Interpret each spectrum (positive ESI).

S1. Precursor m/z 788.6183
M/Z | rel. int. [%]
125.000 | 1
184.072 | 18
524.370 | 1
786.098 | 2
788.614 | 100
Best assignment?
Likely formula C44H86NO8P ([M+H]+, ion C44H87NO8P+). Estimated probability 0.97. Retention 7.2 min.
Peak formulas, by exact mass: 788.614: C44H87NO8P+ precursor | 524.370: C26H55NO7P+ | 184.072: C5H15NO4P+ | 125.000: C2H6O4P+

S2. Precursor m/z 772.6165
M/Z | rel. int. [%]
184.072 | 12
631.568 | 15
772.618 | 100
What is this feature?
Composition C44H87NO7P+; not identified further. Likely class: Glycerophospholipids. Estimated probability 0.96. Retention 7.5 min.
Peak formulas, by exact mass: 772.618: C44H87NO7P+ precursor | 631.568: C41H75O4+

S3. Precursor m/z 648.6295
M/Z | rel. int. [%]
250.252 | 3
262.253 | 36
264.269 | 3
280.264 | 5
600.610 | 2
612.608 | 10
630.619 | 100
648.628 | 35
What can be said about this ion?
Likely formula C42H81NO3 ([M+H]+, ion C42H82NO3+). Likely class: Sphingolipids. Estimated probability 0.99. Retention 8.5 min.
Peak formulas, by exact mass: 648.628: C42H82NO3+ precursor | 630.619: C42H80NO2+ (H2O lost) | 612.608: C42H78NO+ (2 H2O lost) | 280.264: C18H34NO+ | 262.253: C18H32N+

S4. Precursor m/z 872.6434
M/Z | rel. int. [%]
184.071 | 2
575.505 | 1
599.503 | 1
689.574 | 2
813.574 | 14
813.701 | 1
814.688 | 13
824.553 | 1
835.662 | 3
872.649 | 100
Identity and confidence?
[M+Na]+ of PC O-42:5, C50H92NO7P. Estimated probability 0.92. Retention 7.7 min.
Peak formulas, by exact mass: 872.649: C50H92NNaO7P+ precursor | 835.662: C50H92O7P+ (NNa lost) | 813.574: C47H83NaO7P+ (C3H9N lost) | 575.505: C37H67O4+

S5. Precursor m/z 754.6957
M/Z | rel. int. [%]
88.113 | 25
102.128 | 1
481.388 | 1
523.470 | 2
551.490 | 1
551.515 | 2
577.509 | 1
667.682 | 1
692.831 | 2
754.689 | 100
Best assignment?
Composition C46H92NO6+; not identified further. Estimated probability 0.97. Retention 9.1 min.
Peak formulas, by exact mass: 754.689: C46H92NO6+ precursor | 523.470: C33H63O4+

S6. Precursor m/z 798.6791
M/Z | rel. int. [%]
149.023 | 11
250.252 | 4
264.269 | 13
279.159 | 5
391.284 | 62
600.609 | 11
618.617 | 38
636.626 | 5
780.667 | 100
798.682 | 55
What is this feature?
Likely formula C47H91NO8 ([M+H]+, ion C47H92NO8+). Estimated probability 0.98. Retention 8.1 min.
Peak formulas, by exact mass: 798.682: C47H92NO8+ precursor | 780.667: C47H90NO7+ (H2O lost) | 636.626: C41H82NO3+ | 618.617: C41H80NO2+ | 600.609: C41H78NO+ | 391.284: C24H39O4+ | 279.159: C16H23O4+ | 264.269: C18H34N+ | 250.252: C17H32N+ | 149.023: C8H5O3+

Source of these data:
Organism or sample type: Homo sapiens
Study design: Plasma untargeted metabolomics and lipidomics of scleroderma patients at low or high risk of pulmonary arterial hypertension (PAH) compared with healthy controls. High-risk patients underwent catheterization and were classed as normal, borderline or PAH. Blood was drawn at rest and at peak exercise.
This injection: treatment: rest; clinical group: scleroderma, low risk of PAH; material: plasma; method: reversed-phase LC-MS, positive mode, QTOF
Project: Metabolomics Workbench ST000763 - GNPS - Untargeted metabolomics and lipidomics of scleroderma PAH discovery cohort
Tags: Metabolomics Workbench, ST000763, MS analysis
